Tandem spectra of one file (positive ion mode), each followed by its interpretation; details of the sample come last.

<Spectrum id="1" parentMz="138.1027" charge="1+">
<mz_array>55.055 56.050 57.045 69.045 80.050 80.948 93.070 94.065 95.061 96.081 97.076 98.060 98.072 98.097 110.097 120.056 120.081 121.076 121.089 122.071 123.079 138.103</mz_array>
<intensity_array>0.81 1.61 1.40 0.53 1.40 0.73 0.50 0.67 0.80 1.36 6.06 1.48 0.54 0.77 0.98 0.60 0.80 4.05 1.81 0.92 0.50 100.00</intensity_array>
<label>"C4H7+" "C3H6N+" "C2H5N2+" "C3H5N2+" "C5H6N+" "" "" "C6H8N+" "C5H7N2+" "C6H10N+" "C5H9N2+" "" "C4H8N3+" "C6H12N+" "" "" "" "C7H9N2+" "" "C6H8N3+" "" "C7H12N3+ (precursor)"</label>
</Spectrum>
The ion is C7H12N3+. tR 11.8 min.

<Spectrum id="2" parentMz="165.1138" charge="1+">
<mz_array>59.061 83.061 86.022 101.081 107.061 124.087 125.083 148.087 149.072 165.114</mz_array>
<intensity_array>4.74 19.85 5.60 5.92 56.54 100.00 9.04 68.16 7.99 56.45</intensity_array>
<label>"C2H7N2+" "C4H7N2+" "" "" "C6H7N2+" "C6H10N3+" "C5H9N4+" "C8H10N3+" "" "C8H13N4+ (precursor)"</label>
</Spectrum>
The ion is C8H13N4+. tR 11.7 min.

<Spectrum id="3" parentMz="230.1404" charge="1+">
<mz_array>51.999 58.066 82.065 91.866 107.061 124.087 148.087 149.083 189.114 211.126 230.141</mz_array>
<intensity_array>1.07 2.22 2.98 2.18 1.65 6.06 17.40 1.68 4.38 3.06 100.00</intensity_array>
<label>"" "C3H8N+" "C5H8N+" "" "C6H7N2+" "C6H10N3+" "C8H10N3+" "C7H9N4+" "C10H13N4+" "" "C12H16N5+ (precursor)"</label>
</Spectrum>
The ion is C12H16N5+. Likely class: Diazines. tR 11.8 min.

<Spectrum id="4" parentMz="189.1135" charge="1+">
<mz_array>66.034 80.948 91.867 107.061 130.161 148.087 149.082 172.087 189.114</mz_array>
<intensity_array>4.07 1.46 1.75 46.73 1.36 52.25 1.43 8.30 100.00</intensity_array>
<label>"C4H4N+" "" "" "C6H7N2+" "" "C8H10N3+" "" "C10H10N3+" "C10H13N4+ (precursor)"</label>
</Spectrum>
The ion is C10H13N4+. May be an in-source fragment. tR 11.8 min.

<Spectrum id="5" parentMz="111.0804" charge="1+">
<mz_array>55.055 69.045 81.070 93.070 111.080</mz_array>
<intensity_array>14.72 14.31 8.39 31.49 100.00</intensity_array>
<label>"C4H7+" "" "C6H9+" "C7H9+" "C7H11O+ (precursor)"</label>
</Spectrum>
The ion is C7H11O+. tR 11.5 min.
Possible structures (probability): Cyclohexanecarboxylic acid, O=C(O)C1CCCCC1 as [M+H-H2O]+: 0.25; 3-cyclohexene-1-carboxaldehyde, O=CC1CC=CCC1 as [M+H]+: 0.08; 2-methylhexa-2,4-dienal, CC=CC=C(C)C=O as [M+H]+: 0.03; none of these: 0.64

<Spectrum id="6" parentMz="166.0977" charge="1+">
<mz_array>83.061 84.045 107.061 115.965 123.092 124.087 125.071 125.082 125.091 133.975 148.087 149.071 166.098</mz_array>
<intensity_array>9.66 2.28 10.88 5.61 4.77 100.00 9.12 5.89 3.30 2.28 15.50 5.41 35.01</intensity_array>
<label>"C4H7N2+" "" "C6H7N2+" "" "C7H11N2+" "C6H10N3+" "C6H9N2O+" "" "" "" "C8H10N3+" "C8H9N2O+" "C8H12N3O+ (precursor)"</label>
</Spectrum>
The ion is C8H12N3O+. tR 11.8 min.

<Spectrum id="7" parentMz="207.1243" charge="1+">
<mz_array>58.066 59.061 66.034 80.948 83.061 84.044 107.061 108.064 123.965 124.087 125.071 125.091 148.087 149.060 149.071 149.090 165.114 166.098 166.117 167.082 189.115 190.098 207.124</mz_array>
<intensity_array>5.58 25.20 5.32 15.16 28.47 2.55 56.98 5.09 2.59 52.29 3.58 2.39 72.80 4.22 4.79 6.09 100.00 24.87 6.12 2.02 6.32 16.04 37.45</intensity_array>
<label>"C3H8N+" "C2H7N2+" "C4H4N+" "" "C4H7N2+" "" "C6H7N2+" "" "" "C6H10N3+" "" "" "C8H10N3+" "" "C8H9N2O+" "" "C8H13N4+" "C8H12N3O+" "" "" "C10H13N4+" "C10H12N3O+" "C10H15N4O+ (precursor)"</label>
</Spectrum>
The ion is C10H15N4O+. tR 11.8 min.

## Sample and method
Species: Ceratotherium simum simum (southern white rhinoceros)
Acquired on: Q Exactive
Study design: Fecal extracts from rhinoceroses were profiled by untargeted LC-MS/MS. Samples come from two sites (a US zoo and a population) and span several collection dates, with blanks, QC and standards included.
Material: feces
Method: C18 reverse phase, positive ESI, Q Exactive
Sex: female
Latitude and longitude as deposited: 32.88 N, 117.23 W
Health: healthy
Extract: methanol-water (1:1)
Setting: zoo
Project: SD Zoo - Rhino fecal samples 2019
